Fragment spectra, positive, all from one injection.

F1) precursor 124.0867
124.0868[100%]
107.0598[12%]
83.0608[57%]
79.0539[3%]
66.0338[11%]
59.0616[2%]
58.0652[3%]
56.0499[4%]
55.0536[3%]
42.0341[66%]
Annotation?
Composition C6H10N3+; not identified further. Retention 117.0 min.
Annotated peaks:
124.0868 C6H10N3+ precursor
107.0598 C6H7N2+ loss of NH3
83.0608 C4H7N2+ loss of C2H3N
66.0338 C4H4N+ loss of C2H6N2
58.0652 C3H8N+ loss of C3H2N2
56.0499 C3H6N+ loss of C3H4N2
55.0536 C4H7+ loss of C2H3N3
42.0341 C2H4N+ loss of C4H6N2

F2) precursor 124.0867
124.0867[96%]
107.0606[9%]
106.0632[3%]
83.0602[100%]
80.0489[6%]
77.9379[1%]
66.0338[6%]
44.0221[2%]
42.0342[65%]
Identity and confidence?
Composition C6H10N3+; not identified further. Retention 117.0 min.
Annotated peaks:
124.0867 C6H10N3+ precursor
107.0606 C6H7N2+ loss of NH3
83.0602 C4H7N2+ loss of C2H3N
80.0489 C5H6N+ loss of CH4N2
66.0338 C4H4N+ loss of C2H6N2
42.0342 C2H4N+ loss of C4H6N2

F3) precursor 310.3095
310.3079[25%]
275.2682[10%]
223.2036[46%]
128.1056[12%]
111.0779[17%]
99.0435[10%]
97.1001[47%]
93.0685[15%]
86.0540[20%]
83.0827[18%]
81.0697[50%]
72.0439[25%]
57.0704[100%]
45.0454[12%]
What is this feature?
Composition C20H40NO+; not identified further. Retention 117.0 min.
Annotated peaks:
310.3079 C20H40NO+ precursor
97.1001 C7H13+
81.0697 C6H9+
72.0439 C3H6NO+
57.0704 C4H9+

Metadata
Species: Homo sapiens
Acquired on: 6545 Q-TOF LC/MS
Dose: 12 uL injection
Project: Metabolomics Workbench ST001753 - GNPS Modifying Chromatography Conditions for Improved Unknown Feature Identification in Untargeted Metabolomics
